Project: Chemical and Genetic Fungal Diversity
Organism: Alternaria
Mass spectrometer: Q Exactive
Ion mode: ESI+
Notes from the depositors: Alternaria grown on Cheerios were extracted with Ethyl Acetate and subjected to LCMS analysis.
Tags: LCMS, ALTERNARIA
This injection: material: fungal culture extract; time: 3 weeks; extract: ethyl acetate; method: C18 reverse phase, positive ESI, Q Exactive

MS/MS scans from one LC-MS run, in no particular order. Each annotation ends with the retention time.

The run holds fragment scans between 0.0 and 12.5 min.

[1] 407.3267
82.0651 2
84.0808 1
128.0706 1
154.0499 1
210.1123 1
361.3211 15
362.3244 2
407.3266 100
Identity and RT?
Likely formula C24H42N2O3 ([M+H]+, ion C24H43N2O3+). Confidence 0.83. Retention time: 5.8 min.
Fragment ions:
- m/z 82.0651 C5H8N+
- m/z 154.0499 C7H8NO3+
- m/z 210.1123 C11H16NO3+
- m/z 361.3211 C23H41N2O+ loss of CH2O2
- m/z 407.3266 precursor

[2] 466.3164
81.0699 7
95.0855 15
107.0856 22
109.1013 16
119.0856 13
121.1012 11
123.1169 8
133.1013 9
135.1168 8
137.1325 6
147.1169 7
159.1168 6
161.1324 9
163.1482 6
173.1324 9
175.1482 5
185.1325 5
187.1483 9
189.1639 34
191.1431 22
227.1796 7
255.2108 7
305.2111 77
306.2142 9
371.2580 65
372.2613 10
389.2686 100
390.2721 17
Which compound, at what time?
Likely formula C26H40O6 ([M+NH4]+, ion C26H44NO6+). Confidence 0.93. Retention time: 7.0 min.
Fragment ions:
- m/z 81.0699 C6H9+
- m/z 95.0855 C7H11+
- m/z 107.0856 C8H11+
- m/z 109.1013 C8H13+
- m/z 119.0856 C9H11+
- m/z 135.1168 C10H15+
- m/z 137.1325 C10H17+
- m/z 147.1169 C11H15+
- m/z 159.1168 C12H15+
- m/z 161.1324 C12H17+
- m/z 163.1482 C12H19+
- m/z 173.1324 C13H17+
- m/z 175.1482 C13H19+
- m/z 185.1325 C14H17+
- m/z 187.1483 C14H19+
- m/z 189.1639 C14H21+
- m/z 191.1431 C13H19O+
- m/z 227.1796 C17H23+
- m/z 255.2108 C19H27+
- m/z 305.2111 C19H29O3+
- m/z 371.2580 C24H35O3+ loss of C2H9NO3
- m/z 389.2686 C24H37O4+ loss of C2H7NO2

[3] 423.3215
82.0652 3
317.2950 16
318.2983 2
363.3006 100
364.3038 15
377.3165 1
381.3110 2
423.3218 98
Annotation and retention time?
Likely formula C24H42N2O4 ([M+H]+, ion C24H43N2O4+). Class: Carboxylic acids and derivatives. Confidence 0.78. Retention time: 5.8 min.
Fragment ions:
- m/z 317.2950 C21H37N2+
- m/z 363.3006 C22H39N2O2+ loss of C2H4O2
- m/z 423.3218 precursor

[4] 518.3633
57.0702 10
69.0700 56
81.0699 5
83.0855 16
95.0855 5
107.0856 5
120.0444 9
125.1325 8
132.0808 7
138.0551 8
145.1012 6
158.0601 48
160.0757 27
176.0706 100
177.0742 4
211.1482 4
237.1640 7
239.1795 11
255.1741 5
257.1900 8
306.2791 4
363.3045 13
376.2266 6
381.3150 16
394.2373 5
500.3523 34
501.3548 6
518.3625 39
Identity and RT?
Best ion formula, uncertain: C34H48NO3+. Confidence 0.58. Retention time: 9.6 min.
Fragment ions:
- m/z 57.0702 C4H9+
- m/z 69.0700 C5H9+
- m/z 81.0699 C6H9+
- m/z 83.0855 C6H11+
- m/z 95.0855 C7H11+
- m/z 107.0856 C8H11+
- m/z 120.0444 C7H6NO+
- m/z 125.1325 C9H17+
- m/z 132.0808 C9H10N+
- m/z 138.0551 C7H8NO2+
- m/z 145.1012 C11H13+
- m/z 158.0601 C10H8NO+
- m/z 160.0757 C10H10NO+
- m/z 176.0706 C10H10NO2+
- m/z 211.1482 C16H19+
- m/z 237.1640 C18H21+
- m/z 239.1795 C18H23+
- m/z 255.1741 C18H23O+
- m/z 257.1900 C18H25O+
- m/z 306.2791 C20H36NO+
- m/z 363.3045 C27H39+
- m/z 376.2266 C25H30NO2+
- m/z 381.3150 C27H41O+
- m/z 394.2373 C25H32NO3+
- m/z 500.3523 C34H46NO2+ loss of H2O
- m/z 518.3625 precursor

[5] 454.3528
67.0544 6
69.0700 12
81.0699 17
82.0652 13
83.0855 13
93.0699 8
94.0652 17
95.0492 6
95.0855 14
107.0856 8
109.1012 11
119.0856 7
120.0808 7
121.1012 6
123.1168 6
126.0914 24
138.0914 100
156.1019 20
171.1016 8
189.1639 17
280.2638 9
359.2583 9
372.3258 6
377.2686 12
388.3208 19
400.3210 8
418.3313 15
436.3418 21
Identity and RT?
The ion is C26H48NO5+. Confidence 0.93. Retention time: 6.7 min.
Fragment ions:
- m/z 67.0544 C5H7+
- m/z 69.0700 C5H9+
- m/z 81.0699 C6H9+
- m/z 82.0652 C5H8N+
- m/z 83.0855 C6H11+
- m/z 93.0699 C7H9+
- m/z 94.0652 C6H8N+
- m/z 95.0492 C6H7O+
- m/z 95.0855 C7H11+
- m/z 107.0856 C8H11+
- m/z 109.1012 C8H13+
- m/z 119.0856 C9H11+
- m/z 120.0808 C8H10N+
- m/z 126.0914 C7H12NO+
- m/z 138.0914 C8H12NO+
- m/z 156.1019 C8H14NO2+
- m/z 171.1016 C9H15O3+
- m/z 189.1639 C14H21+
- m/z 280.2638 C18H34NO+
- m/z 359.2583 C23H35O3+ loss of C3H13NO2
- m/z 372.3258 C25H42NO+ loss of CH6O4
- m/z 377.2686 C23H37O4+ loss of C3H11NO
- m/z 388.3208 C25H42NO2+ loss of CH6O3
- m/z 400.3210 C26H42NO2+ loss of 3 H2O
- m/z 418.3313 C26H44NO3+ loss of 2 H2O
- m/z 436.3418 C26H46NO4+ loss of H2O

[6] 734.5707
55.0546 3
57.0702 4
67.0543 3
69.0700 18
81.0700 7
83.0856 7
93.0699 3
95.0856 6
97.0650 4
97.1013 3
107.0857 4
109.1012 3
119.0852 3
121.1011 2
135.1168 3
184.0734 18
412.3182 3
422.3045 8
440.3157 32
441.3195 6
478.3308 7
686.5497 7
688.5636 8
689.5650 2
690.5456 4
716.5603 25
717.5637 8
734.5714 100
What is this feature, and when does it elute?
Level 3: PC 32:0 | C40H80NO8P | [M+H]+. Sum composition; the individual chains are not resolved. Retention time: 11.9 min.
Fragment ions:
- m/z 55.0546 C4H7+
- m/z 57.0702 C4H9+
- m/z 67.0543 C5H7+
- m/z 69.0700 C5H9+
- m/z 81.0700 C6H9+
- m/z 83.0856 C6H11+
- m/z 93.0699 C7H9+
- m/z 95.0856 C7H11+
- m/z 97.0650 C6H9O+
- m/z 97.1013 C7H13+
- m/z 107.0857 C8H11+
- m/z 109.1012 C8H13+
- m/z 119.0852 C9H11+
- m/z 135.1168 C10H15+
- m/z 184.0734 C5H15NO4P+
- m/z 412.3182 C20H47NO5P+
- m/z 422.3045 C21H45NO5P+
- m/z 478.3308 C24H49NO6P+
- m/z 686.5497 C39H77NO6P+ loss of CH4O2
- m/z 688.5636 C39H79NO6P+ loss of CH2O2
- m/z 690.5456 C38H77NO7P+ loss of C2H4O
- m/z 716.5603 C40H79NO7P+ loss of H2O
- m/z 734.5714 precursor

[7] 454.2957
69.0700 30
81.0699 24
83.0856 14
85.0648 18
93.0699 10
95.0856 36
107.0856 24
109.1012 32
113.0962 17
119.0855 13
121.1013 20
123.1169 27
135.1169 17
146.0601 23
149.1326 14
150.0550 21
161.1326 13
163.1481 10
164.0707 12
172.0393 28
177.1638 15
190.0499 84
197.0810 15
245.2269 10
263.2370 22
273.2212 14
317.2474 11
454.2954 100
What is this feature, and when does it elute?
Best ion formula, uncertain: C28H40NO4+. Confidence 0.82. Retention time: 7.9 min.
Fragment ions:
- m/z 69.0700 C5H9+
- m/z 81.0699 C6H9+
- m/z 83.0856 C6H11+
- m/z 85.0648 C5H9O+
- m/z 93.0699 C7H9+
- m/z 95.0856 C7H11+
- m/z 107.0856 C8H11+
- m/z 109.1012 C8H13+
- m/z 113.0962 C7H13O+
- m/z 119.0855 C9H11+
- m/z 135.1169 C10H15+
- m/z 146.0601 C9H8NO+
- m/z 149.1326 C11H17+
- m/z 150.0550 C8H8NO2+
- m/z 161.1326 C12H17+
- m/z 163.1481 C12H19+
- m/z 164.0707 C9H10NO2+
- m/z 172.0393 C10H6NO2+
- m/z 177.1638 C13H21+
- m/z 190.0499 C10H8NO3+
- m/z 197.0810 C10H13O4+
- m/z 245.2269 C18H29+
- m/z 263.2370 C18H31O+
- m/z 273.2212 C19H29O+
- m/z 317.2474 C21H33O2+
- m/z 454.2954 precursor

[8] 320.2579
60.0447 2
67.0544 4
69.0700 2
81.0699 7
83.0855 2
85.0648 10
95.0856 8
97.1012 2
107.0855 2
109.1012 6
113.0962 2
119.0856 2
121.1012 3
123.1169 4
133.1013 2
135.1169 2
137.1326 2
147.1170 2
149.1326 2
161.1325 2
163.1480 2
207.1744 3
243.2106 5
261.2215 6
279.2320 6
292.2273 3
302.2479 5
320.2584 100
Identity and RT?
The ion is C20H34NO2+. Confidence 0.99. Retention time: 6.3 min.
Fragment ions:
- m/z 60.0447 C2H6NO+
- m/z 67.0544 C5H7+
- m/z 69.0700 C5H9+
- m/z 81.0699 C6H9+
- m/z 83.0855 C6H11+
- m/z 85.0648 C5H9O+
- m/z 95.0856 C7H11+
- m/z 97.1012 C7H13+
- m/z 107.0855 C8H11+
- m/z 109.1012 C8H13+
- m/z 113.0962 C7H13O+
- m/z 119.0856 C9H11+
- m/z 135.1169 C10H15+
- m/z 137.1326 C10H17+
- m/z 147.1170 C11H15+
- m/z 149.1326 C11H17+
- m/z 161.1325 C12H17+
- m/z 163.1480 C12H19+
- m/z 207.1744 C14H23O+
- m/z 243.2106 C18H27+ loss of C2H7NO2
- m/z 261.2215 C18H29O+ loss of C2H5NO
- m/z 279.2320 C18H31O2+ loss of C2H3N
- m/z 292.2273 C18H30NO2+ loss of C2H4
- m/z 302.2479 C20H32NO+ loss of H2O
- m/z 320.2584 precursor

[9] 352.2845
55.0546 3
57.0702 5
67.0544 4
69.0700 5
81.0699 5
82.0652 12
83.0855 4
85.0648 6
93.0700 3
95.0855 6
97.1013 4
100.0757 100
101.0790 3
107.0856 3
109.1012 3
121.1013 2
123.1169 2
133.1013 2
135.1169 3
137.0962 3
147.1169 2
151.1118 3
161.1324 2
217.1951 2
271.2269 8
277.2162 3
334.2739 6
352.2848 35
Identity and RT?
Likely formula C21H37NO3 ([M+H]+, ion C21H38NO3+). Confidence 0.72. Retention time: 6.4 min.
Fragment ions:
- m/z 57.0702 C4H9+
- m/z 69.0700 C5H9+
- m/z 81.0699 C6H9+
- m/z 82.0652 C5H8N+
- m/z 83.0855 C6H11+
- m/z 85.0648 C5H9O+
- m/z 95.0855 C7H11+
- m/z 100.0757 C5H10NO+
- m/z 271.2269 C16H31O3+ loss of C5H7N
- m/z 334.2739 C21H36NO2+ loss of H2O
- m/z 352.2848 precursor

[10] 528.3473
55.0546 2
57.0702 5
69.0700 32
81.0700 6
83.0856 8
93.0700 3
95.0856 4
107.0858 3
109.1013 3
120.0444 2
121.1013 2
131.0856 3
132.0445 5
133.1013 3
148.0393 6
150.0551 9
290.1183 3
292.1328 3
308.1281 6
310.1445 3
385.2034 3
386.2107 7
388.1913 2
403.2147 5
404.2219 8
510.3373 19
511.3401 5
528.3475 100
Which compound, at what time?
The ion is best explained as C35H46NO3+. Retention time: 9.9 min.
Fragment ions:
- m/z 55.0546 C4H7+
- m/z 57.0702 C4H9+
- m/z 69.0700 C5H9+
- m/z 81.0700 C6H9+
- m/z 83.0856 C6H11+
- m/z 93.0700 C7H9+
- m/z 95.0856 C7H11+
- m/z 107.0858 C8H11+
- m/z 109.1013 C8H13+
- m/z 120.0444 C7H6NO+
- m/z 131.0856 C10H11+
- m/z 132.0445 C8H6NO+
- m/z 148.0393 C8H6NO2+
- m/z 150.0551 C8H8NO2+
- m/z 290.1183 C19H16NO2+
- m/z 292.1328 C19H18NO2+
- m/z 308.1281 C19H18NO3+
- m/z 310.1445 C19H20NO3+
- m/z 386.2107 C26H28NO2+
- m/z 388.1913 C25H26NO3+
- m/z 403.2147 C26H29NO3+•
- m/z 404.2219 C26H30NO3+
- m/z 510.3373 C35H44NO2+ loss of H2O
- m/z 528.3475 precursor

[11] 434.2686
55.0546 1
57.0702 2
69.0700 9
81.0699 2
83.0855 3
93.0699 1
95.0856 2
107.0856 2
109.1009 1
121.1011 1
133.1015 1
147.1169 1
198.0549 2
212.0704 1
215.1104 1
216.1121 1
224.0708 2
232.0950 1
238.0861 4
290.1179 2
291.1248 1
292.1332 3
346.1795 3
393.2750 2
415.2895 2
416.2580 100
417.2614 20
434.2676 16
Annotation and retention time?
Likely formula C28H35NO3 ([M+H]+, ion C28H36NO3+). Confidence 0.91. Retention time: 8.0 min.
Fragment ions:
- m/z 69.0700 C5H9+
- m/z 238.0861 C15H12NO2+
- m/z 416.2580 C28H34NO2+ loss of H2O
- m/z 434.2676 precursor

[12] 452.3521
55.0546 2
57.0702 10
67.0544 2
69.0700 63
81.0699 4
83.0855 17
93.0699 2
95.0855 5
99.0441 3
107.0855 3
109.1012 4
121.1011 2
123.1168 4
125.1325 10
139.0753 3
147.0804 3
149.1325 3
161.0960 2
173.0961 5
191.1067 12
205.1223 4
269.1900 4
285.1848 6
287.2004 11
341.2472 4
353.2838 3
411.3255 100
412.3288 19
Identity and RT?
The ion is C30H46NO2+. Another ion of the same compound would help confirm this. Confidence 0.92. Retention time: 8.9 min.
Fragment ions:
- m/z 57.0702 C4H9+
- m/z 69.0700 C5H9+
- m/z 81.0699 C6H9+
- m/z 83.0855 C6H11+
- m/z 95.0855 C7H11+
- m/z 109.1012 C8H13+
- m/z 125.1325 C9H17+
- m/z 173.0961 C12H13O+
- m/z 191.1067 C12H15O2+
- m/z 269.1900 C19H25O+
- m/z 285.1848 C19H25O2+
- m/z 287.2004 C19H27O2+
- m/z 411.3255 C28H43O2+ loss of C2H3N

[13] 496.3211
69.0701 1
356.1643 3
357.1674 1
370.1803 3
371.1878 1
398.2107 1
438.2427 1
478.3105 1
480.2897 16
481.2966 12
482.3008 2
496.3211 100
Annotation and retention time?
Ion C34H42NO2+; neutral C34H41NO2, RDBE 15; structure open. Retention time: 10.0 min.
Fragment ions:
- m/z 69.0701 C5H9+
- m/z 356.1643 C24H22NO2+
- m/z 370.1803 C25H24NO2+
- m/z 398.2107 C27H28NO2+ loss of C7H14
- m/z 438.2427 C30H32NO2+ loss of C4H10
- m/z 478.3105 C34H40NO+ loss of H2O
- m/z 480.2897 C33H38NO2+ loss of CH4
- m/z 481.2966 C33H39NO2+•
- m/z 496.3211 precursor

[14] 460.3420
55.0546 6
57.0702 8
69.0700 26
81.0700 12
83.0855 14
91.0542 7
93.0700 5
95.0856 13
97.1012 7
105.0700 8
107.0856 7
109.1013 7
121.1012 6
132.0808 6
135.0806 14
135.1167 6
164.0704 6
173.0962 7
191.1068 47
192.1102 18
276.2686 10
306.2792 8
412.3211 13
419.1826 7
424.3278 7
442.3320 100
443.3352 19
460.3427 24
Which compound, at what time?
The ion is C28H46NO4+. Confidence 0.93. Retention time: 6.8 min.
Fragment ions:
- m/z 55.0546 C4H7+
- m/z 57.0702 C4H9+
- m/z 69.0700 C5H9+
- m/z 81.0700 C6H9+
- m/z 83.0855 C6H11+
- m/z 91.0542 C7H7+
- m/z 93.0700 C7H9+
- m/z 95.0856 C7H11+
- m/z 97.1012 C7H13+
- m/z 105.0700 C8H9+
- m/z 107.0856 C8H11+
- m/z 109.1013 C8H13+
- m/z 132.0808 C9H10N+
- m/z 135.0806 C9H11O+
- m/z 135.1167 C10H15+
- m/z 164.0704 C9H10NO2+
- m/z 173.0962 C12H13O+
- m/z 191.1068 C12H15O2+
- m/z 276.2686 C19H34N+
- m/z 306.2792 C20H36NO+
- m/z 412.3211 C27H42NO2+ loss of CH4O2
- m/z 442.3320 C28H44NO3+ loss of H2O
- m/z 460.3427 precursor

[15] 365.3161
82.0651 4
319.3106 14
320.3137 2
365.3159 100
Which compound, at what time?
The ion is C22H41N2O2+. Confidence 1.00. Retention time: 6.6 min.
Fragment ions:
- m/z 82.0651 C5H8N+
- m/z 319.3106 C21H39N2+ loss of CH2O2
- m/z 365.3159 precursor

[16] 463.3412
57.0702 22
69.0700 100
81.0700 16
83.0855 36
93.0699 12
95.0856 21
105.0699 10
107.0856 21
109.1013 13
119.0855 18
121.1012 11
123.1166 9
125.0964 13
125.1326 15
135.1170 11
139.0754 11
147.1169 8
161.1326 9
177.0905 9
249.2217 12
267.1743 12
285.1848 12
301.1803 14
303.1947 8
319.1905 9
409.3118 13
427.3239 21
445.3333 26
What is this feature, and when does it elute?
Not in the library, but it fragments like Ergosterol peroxide (CC(C)C(C)C=CC(C)C1CCC2C1(C)CCC1C23C=CC2(CC(O)CCC12C)OO3) offset by +34.0055 = +H2O2. So [M+H]+ of C28H46O5. The link is tentative. Retention time: 6.0 min.
Fragment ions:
- m/z 57.0702 C4H9+
- m/z 69.0700 C5H9+
- m/z 81.0700 C6H9+
- m/z 83.0855 C6H11+
- m/z 93.0699 C7H9+
- m/z 95.0856 C7H11+
- m/z 105.0699 C8H9+
- m/z 107.0856 C8H11+
- m/z 109.1013 C8H13+
- m/z 119.0855 C9H11+
- m/z 135.1170 C10H15+
- m/z 139.0754 C8H11O2+
- m/z 147.1169 C11H15+
- m/z 161.1326 C12H17+
- m/z 303.1947 C19H27O3+

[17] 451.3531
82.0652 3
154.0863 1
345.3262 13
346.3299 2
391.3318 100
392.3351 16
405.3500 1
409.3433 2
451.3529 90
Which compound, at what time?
Likely formula C26H46N2O4 ([M+H]+, ion C26H47N2O4+). Confidence 0.86. Retention time: 6.4 min.
Fragment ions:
- m/z 345.3262 C23H41N2+
- m/z 391.3318 C24H43N2O2+ loss of C2H4O2
- m/z 451.3529 precursor

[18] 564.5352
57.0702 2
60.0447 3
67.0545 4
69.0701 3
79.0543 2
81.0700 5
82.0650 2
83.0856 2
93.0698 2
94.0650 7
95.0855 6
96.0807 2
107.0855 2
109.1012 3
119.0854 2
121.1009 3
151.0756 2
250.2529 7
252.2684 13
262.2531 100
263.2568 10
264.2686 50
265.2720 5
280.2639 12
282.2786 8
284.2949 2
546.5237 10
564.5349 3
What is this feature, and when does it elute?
ceramide; Cer 36:2;O2; C36H69NO3; [M+H]+. Sum composition; the individual chains are not resolved. Retention time: 11.1 min.
Fragment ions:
- m/z 67.0545 C5H7+
- m/z 81.0700 C6H9+
- m/z 94.0650 C6H8N+
- m/z 95.0855 C7H11+
- m/z 250.2529 C17H32N+
- m/z 252.2684 C17H34N+
- m/z 262.2531 C18H32N+
- m/z 264.2686 C18H34N+
- m/z 280.2639 C18H34NO+
- m/z 282.2786 C18H36NO+
- m/z 546.5237 C36H68NO2+ loss of H2O
- m/z 564.5349 precursor

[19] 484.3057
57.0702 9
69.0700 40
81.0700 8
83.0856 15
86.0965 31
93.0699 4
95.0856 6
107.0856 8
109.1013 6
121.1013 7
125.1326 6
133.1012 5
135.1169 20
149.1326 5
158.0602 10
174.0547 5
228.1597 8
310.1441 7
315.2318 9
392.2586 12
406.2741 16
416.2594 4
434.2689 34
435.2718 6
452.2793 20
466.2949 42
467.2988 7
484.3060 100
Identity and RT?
The ion is C29H42NO5+. Confidence 1.00. Retention time: 8.5 min.
Fragment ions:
- m/z 57.0702 C4H9+
- m/z 69.0700 C5H9+
- m/z 81.0700 C6H9+
- m/z 83.0856 C6H11+
- m/z 86.0965 C5H12N+
- m/z 93.0699 C7H9+
- m/z 95.0856 C7H11+
- m/z 107.0856 C8H11+
- m/z 109.1013 C8H13+
- m/z 125.1326 C9H17+
- m/z 135.1169 C10H15+
- m/z 149.1326 C11H17+
- m/z 158.0602 C10H8NO+
- m/z 174.0547 C10H8NO2+
- m/z 228.1597 C12H22NO3+
- m/z 310.1441 C19H20NO3+
- m/z 315.2318 C21H31O2+
- m/z 392.2586 C26H34NO2+ loss of C3H8O3
- m/z 406.2741 C27H36NO2+ loss of C2H6O3
- m/z 416.2594 C28H34NO2+ loss of CH8O3
- m/z 434.2689 C28H36NO3+ loss of CH6O2
- m/z 452.2793 C28H38NO4+ loss of CH4O
- m/z 466.2949 C29H40NO4+ loss of H2O
- m/z 484.3060 precursor
